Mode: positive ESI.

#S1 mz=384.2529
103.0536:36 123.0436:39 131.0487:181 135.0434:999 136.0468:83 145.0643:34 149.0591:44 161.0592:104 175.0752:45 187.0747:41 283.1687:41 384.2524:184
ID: Assigned ions: 175.0752 C11H11O2+, 161.0592 C10H9O2+, 131.0487 C9H7O+. Putatively guineensine (C24H33NO3, [M+H]+): C(C=Cc1ccc2c(c1)OCO2)CCCCCC=CC=CC(=O)NCC(C)C Chain isomers are possible. Belongs to Organoheterocyclic compounds / Benzodioxoles. tR 8.0 min.

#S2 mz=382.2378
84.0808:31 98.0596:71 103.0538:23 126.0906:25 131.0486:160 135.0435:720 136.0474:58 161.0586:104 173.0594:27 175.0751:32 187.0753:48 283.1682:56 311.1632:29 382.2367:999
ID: Fragments: 161.0586 C10H9O2+, 131.0486 C9H7O+, 98.0596 C5H8NO+. Ion formula C24H32NO3+; adduct and structure open. Class: Benzodioxoles. Confidence 1.00. tR 7.9 min.

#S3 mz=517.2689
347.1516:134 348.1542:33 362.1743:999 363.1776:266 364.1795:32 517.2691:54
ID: Unknown. tR 8.2 min.

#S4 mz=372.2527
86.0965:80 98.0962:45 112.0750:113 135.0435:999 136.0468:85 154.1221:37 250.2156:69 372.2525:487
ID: Fragment formulas: 250.2156 C16H28NO+, 112.0750 C6H10NO+, 98.0962 C6H12N+, 86.0965 C5H12N+. Likely formula C23H33NO3 ([M+H]+, ion C23H34NO3+). Class: Benzodioxoles. Confidence 0.99. tR 8.1 min.
Possible structures for C23H33NO3 [M+H]+ (probability): 11-(1,3-benzodioxol-5-yl)-1-piperidin-1-ylundec-10-en-1-one, O=C(CCCCCCCCC=Cc1ccc2c(c1)OCO2)N1CCCCC1 (in silico) 22%; not listed 78%

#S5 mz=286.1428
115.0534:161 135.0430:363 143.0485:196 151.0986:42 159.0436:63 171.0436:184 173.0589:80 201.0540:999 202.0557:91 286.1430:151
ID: The precursor loses C5H11N (piperidine) to 201.0540. C17H19NO3, seen as [M+H]+. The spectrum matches Piperine, O1COc2ccc(C=CC=CC(=O)N3CCCCC3)cc21 (MSI level 2). (Alkaloids and derivatives). tR 9.0 min.

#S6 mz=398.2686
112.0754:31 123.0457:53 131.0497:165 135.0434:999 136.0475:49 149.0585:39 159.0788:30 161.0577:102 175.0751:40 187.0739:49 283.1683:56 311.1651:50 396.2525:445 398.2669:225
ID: Fragment formulas: 283.1683 C19H23O2+, 187.0739 C12H11O2+, 175.0751 C11H11O2+. Ion formula C25H36NO3+; adduct and structure open. Class: Benzodioxoles. Confidence 1.00. tR 8.3 min.

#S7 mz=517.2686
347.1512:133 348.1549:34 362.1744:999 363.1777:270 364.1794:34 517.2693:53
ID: No annotation. tR 8.1 min.

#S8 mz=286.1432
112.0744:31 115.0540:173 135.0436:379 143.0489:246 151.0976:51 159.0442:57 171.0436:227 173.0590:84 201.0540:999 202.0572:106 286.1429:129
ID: The precursor loses C5H11N (piperidine) to 201.0540. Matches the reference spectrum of Piperine. Formula C17H19NO3, ion [M+H]+, structure O=C(C=CC=Cc1ccc2c(c1)OCO2)N1CCCCC1. (Alkaloids and derivatives). tR 9.5 min.

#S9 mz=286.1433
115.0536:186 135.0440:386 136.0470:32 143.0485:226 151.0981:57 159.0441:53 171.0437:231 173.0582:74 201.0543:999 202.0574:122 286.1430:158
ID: Putatively Piperine (C17H19NO3, [M+H]+): C1CCCCN1C(=O)C=CC=Cc1ccc2c(c1)OCO2. Compound class: Alkaloids and derivatives. tR 8.9 min.

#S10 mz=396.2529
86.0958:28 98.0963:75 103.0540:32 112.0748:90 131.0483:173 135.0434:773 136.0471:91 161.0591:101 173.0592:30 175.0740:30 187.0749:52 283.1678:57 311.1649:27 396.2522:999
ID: Assigned ions: 161.0591 C10H9O2+, 131.0483 C9H7O+, 112.0748 C6H10NO+. Level 2: Piperchabamide c | C25H33NO3 | [M+H]+ | O=C(C=CC=CCCCCCCC=Cc1ccc2c(c1)OCO2)N1CCCCC1 Chain isomers are possible. Belongs to Organoheterocyclic compounds > Benzodioxoles. tR 8.3 min.

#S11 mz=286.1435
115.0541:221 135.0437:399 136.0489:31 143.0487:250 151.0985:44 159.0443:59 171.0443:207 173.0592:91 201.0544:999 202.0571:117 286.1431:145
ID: Fragments: 201.0544 C12H9O3+, 171.0443 C11H7O2+, 143.0487 C10H7O+, 115.0541 C9H7+. Level 2: Piperine | C17H19NO3 | [M+H]+ | O=C(C=CC=Cc1ccc2c(c1)OCO2)N1CCCCC1. Compound class: Alkaloids and derivatives. tR 9.5 min.

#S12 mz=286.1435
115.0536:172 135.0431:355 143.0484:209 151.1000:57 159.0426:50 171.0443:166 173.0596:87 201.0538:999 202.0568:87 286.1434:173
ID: Main product ions: 201.0538 C12H9O3+, 143.0484 C10H7O+. Putatively Piperine (C17H19NO3, [M+H]+): O=C(C=CC=Cc1ccc2c(c1)OCO2)N1CCCCC1. (Alkaloids and derivatives). tR 8.4 min.

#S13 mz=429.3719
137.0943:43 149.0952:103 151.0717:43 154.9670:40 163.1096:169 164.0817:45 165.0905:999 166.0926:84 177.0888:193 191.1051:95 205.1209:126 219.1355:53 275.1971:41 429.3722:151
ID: Fragments: 205.1209 C13H17O2+, 165.0905 C10H13O2+, 149.0952 C10H13O+. Ion formula C29H49O2+; adduct and structure open. Class: Prenol lipids. Confidence 0.98. tR 9.6 min.
Possible structures for C29H48O2 [M+H]+ (probability): Cc1c(C)c2c(c(C)c1O)CCC(C)(C=CCC(C)CCCC(C)CCCC(C)C)O2 26%; not listed 74%

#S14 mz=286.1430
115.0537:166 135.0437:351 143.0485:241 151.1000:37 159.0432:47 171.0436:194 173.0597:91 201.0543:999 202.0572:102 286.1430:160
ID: Main product ions: 201.0543 C12H9O3+, 143.0485 C10H7O+. Piperine, C17H19NO3, [M+H]+, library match (level 2). SMILES c1cc2c(cc1C=CC=CC(=O)N1CCCCC1)OCO2. (Alkaloids and derivatives). tR 8.4 min.

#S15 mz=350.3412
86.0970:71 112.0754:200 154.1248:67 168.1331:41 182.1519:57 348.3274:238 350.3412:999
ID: Unassigned. tR 9.9 min.

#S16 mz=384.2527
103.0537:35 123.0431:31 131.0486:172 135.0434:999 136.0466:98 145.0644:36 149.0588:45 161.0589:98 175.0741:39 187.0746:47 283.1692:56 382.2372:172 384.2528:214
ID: Peaks explained: 283.1692 C19H23O2+, 187.0746 C12H11O2+, 161.0589 C10H9O2+, 131.0486 C9H7O+. guineensine, C24H33NO3, [M+H]+, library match (level 2). SMILES CC(C)CNC(=O)C=CC=CCCCCCCC=Cc1ccc2c(c1)OCO2 Branching and double-bond position are not determined by this spectrum. (Organoheterocyclic compounds / Benzodioxoles). tR 8.0 min.

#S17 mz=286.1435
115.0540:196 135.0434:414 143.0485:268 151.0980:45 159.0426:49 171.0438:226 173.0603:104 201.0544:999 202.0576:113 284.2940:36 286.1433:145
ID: Main product ions: 201.0544 C12H9O3+, 143.0485 C10H7O+. [M+H]+, C17H19NO3, O=C(C=CC=Cc1ccc2c(c1)OCO2)N1CCCCC1, Piperine [level 2]. (Alkaloids and derivatives). tR 9.9 min.

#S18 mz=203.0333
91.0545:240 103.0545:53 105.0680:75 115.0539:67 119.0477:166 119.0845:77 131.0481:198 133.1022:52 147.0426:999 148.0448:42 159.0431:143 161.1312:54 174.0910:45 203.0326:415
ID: Peaks explained: 159.0431 C10H7O2+, 147.0426 C9H7O2+, 131.0481 C9H7O+, 119.0477 C8H7O+, 115.0539 C9H7+, 103.0545 C8H7+. Ion formula C11H7O4+; adduct and structure open. Class: Coumarins and derivatives. Confidence 1.00. tR 8.0 min.

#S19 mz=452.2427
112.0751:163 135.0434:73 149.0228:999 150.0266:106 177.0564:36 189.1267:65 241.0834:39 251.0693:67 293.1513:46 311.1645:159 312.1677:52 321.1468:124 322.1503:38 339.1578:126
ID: Main product ions: 339.1578 C21H23O4+, 321.1468 C21H21O3+, 251.0693 C16H11O3+, 189.1267 C13H17O+, 149.0228 C8H5O3+, 112.0751 C6H10NO+. Ion formula C27H34NO5+; adduct and structure open. Confidence 0.92. tR 8.1 min.

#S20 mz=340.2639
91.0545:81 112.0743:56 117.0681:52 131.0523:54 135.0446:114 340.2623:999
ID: No confident match or formula. tR 8.4 min.

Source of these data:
Source given for the study: food metagenome
Instrument: maXis
Preparation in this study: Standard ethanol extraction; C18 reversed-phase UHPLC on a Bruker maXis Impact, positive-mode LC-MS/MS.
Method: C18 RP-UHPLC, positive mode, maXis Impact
Extract: ethanol
Dataset: GFOP - Food - Plate10 complex condiments
Accession: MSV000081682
